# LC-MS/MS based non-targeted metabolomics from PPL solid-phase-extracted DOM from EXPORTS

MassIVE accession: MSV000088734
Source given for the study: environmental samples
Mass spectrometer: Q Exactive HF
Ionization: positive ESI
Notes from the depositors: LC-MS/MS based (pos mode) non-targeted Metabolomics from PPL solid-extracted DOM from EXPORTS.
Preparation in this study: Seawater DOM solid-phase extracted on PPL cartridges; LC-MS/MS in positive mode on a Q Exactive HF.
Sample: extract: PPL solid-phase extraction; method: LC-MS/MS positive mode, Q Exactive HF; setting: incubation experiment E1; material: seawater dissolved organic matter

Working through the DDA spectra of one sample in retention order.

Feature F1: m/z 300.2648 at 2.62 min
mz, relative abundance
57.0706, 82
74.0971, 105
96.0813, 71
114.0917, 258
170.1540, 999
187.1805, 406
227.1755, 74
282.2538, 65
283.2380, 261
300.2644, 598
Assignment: C16H34N3O2+; most likely C16H33N3O2 as [M+H]+. No structure assigned. Confidence 0.99.
Peaks:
m/z 57.0706 C4H9+
m/z 74.0971 C4H12N+
m/z 96.0813 C6H10N+
m/z 114.0917 C6H12NO+
m/z 170.1540 C10H20NO+
m/z 187.1805 C10H23N2O+
m/z 227.1755 C12H23N2O2+ (C4H11N lost)
m/z 300.2644 C16H34N3O2+ precursor

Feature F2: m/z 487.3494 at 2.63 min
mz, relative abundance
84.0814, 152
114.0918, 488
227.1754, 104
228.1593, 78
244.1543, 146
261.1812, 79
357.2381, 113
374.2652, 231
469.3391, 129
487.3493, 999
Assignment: C24H47N4O6+; most likely C24H46N4O6 as [M+H]+. No structure assigned. Confidence 0.96.
Peaks:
m/z 84.0814 C5H10N+
m/z 114.0918 C6H12NO+
m/z 227.1754 C12H23N2O2+
m/z 261.1812 C12H25N2O4+
m/z 374.2652 C18H36N3O5+
m/z 469.3391 C24H45N4O5+ (H2O lost)
m/z 487.3493 C24H47N4O6+ precursor

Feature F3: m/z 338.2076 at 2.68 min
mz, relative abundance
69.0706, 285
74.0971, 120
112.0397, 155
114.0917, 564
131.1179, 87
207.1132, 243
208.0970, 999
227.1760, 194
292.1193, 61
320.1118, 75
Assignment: C17H28N3O4+; most likely C17H27N3O4 as [M+H]+. No structure assigned. Confidence 0.96.
Peaks:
m/z 69.0706 C5H9+
m/z 74.0971 C4H12N+
m/z 112.0397 C5H6NO2+
m/z 114.0917 C6H12NO+
m/z 131.1179 C6H15N2O+
m/z 207.1132 C11H15N2O2+
m/z 208.0970 C11H14NO3+
m/z 227.1760 C12H23N2O2+

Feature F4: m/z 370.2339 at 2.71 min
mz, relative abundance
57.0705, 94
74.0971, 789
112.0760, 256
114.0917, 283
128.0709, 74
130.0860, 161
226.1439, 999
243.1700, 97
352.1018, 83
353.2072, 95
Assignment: Composition C18H32N3O5+; not identified further. Confidence 0.97.
Peaks:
m/z 57.0705 C4H9+
m/z 74.0971 C4H12N+
m/z 112.0760 C6H10NO+
m/z 114.0917 C6H12NO+
m/z 128.0709 C6H10NO2+
m/z 130.0860 C6H12NO2+
m/z 226.1439 C12H20NO3+

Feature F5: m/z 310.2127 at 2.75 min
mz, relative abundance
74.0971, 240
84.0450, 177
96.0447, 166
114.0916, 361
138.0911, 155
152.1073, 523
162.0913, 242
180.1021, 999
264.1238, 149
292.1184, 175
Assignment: Composition C16H28N3O3+; not identified further. Confidence 0.99.
Peaks:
m/z 74.0971 C4H12N+
m/z 84.0450 C4H6NO+
m/z 96.0447 C5H6NO+
m/z 114.0916 C6H12NO+
m/z 138.0911 C8H12NO+
m/z 152.1073 C9H14NO+
m/z 162.0913 C10H12NO+
m/z 180.1021 C10H14NO2+

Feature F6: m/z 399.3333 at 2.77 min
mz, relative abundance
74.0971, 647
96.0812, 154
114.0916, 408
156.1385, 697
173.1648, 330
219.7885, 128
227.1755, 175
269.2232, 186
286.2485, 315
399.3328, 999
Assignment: C21H43N4O3+; most likely C21H42N4O3 as [M+H]+. No structure assigned. Confidence 0.98.
Peaks:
m/z 74.0971 C4H12N+
m/z 96.0812 C6H10N+
m/z 114.0916 C6H12NO+
m/z 156.1385 C9H18NO+
m/z 173.1648 C9H21N2O+
m/z 227.1755 C12H23N2O2+
m/z 269.2232 C15H29N2O2+
m/z 399.3328 C21H43N4O3+ precursor

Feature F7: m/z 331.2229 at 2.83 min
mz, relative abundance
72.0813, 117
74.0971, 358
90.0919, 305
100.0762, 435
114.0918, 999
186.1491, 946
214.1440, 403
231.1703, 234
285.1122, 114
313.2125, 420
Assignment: C16H31N2O5+; most likely C16H30N2O5 as [M+H]+. No structure assigned. Confidence 0.93.
Peaks:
m/z 72.0813 C4H10N+
m/z 74.0971 C4H12N+
m/z 90.0919 C4H12NO+
m/z 100.0762 C5H10NO+
m/z 114.0918 C6H12NO+
m/z 186.1491 C10H20NO2+
m/z 214.1440 C11H20NO3+
m/z 231.1703 C11H23N2O3+
m/z 313.2125 C16H29N2O4+ (H2O lost)

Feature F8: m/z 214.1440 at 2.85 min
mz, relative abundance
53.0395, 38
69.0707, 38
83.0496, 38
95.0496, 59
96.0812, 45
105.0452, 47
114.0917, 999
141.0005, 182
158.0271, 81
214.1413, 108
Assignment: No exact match. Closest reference: a known compound, CCCCC(=O)NCCCCCC(=O)O ([M+H]+ 216.1594), shifted by -2.0157 (-H2). 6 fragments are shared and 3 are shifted. So [M+H]+ of C11H19NO3. Probably two fewer hydrogens (one more ring or double bond); the site is not known. The link is tentative. Co-elutes with F7, which gives this ion as a fragment: possibly formed in the source.
Peaks:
m/z 53.0395 C4H5+
m/z 69.0707 C5H9+
m/z 83.0496 C5H7O+
m/z 95.0496 C6H7O+
m/z 96.0812 C6H10N+
m/z 114.0917 C6H12NO+

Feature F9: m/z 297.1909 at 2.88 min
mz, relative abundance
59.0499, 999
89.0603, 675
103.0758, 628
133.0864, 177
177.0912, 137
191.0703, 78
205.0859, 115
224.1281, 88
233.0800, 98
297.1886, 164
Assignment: C13H29O7+; most likely C13H28O7 as [M+H]+. No structure assigned. Likely class: Organooxygen compounds. Confidence 0.99.
Chance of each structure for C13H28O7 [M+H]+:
50% hexaethylene glycol monomethyl ether, COCCOCCOCCOCCOCCOCCO
50% something else
Peaks:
m/z 59.0499 C3H7O+
m/z 89.0603 C4H9O2+
m/z 103.0758 C5H11O2+
m/z 133.0864 C6H13O3+
m/z 297.1886 C13H29O7+ precursor

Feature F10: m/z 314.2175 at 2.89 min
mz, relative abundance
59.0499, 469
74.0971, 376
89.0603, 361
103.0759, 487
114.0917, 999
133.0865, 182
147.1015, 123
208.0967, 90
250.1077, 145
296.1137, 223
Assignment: Composition C13H32NO7+; not identified further. Another ion of the same compound would help confirm this. Confidence 0.98.
Peaks:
m/z 59.0499 C3H7O+
m/z 89.0603 C4H9O2+
m/z 103.0759 C5H11O2+
m/z 133.0865 C6H13O3+
m/z 147.1015 C7H15O3+

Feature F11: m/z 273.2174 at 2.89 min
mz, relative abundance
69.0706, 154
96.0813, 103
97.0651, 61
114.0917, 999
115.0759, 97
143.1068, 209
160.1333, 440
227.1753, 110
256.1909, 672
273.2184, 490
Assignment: C14H29N2O3+; most likely C14H28N2O3 as [M+H]+. No structure assigned. Likely class: Fatty Acyls. Confidence 0.99.
Chance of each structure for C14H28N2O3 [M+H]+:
50% ethyl 6-(6-aminohexanoylamino)hexanoate, CCOC(=O)CCCCCNC(=O)CCCCCN
50% something else
Peaks:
m/z 69.0706 C5H9+
m/z 96.0813 C6H10N+
m/z 97.0651 C6H9O+
m/z 114.0917 C6H12NO+
m/z 115.0759 C6H11O2+
m/z 143.1068 C8H15O2+
m/z 160.1333 C8H18NO2+
m/z 227.1753 C12H23N2O2+ (C2H6O lost)
m/z 256.1909 C14H26NO3+ (NH3 lost)
m/z 273.2184 C14H29N2O3+ precursor

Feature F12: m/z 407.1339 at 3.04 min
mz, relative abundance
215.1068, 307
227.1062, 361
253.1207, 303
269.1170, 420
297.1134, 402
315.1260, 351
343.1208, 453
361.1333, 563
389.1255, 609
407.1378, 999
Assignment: Composition C20H23O9+; not identified further. Confidence 0.98.
Peaks:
m/z 215.1068 C14H15O2+
m/z 297.1134 C18H17O4+
m/z 389.1255 C20H21O8+ (H2O lost)
m/z 407.1378 C20H23O9+ precursor
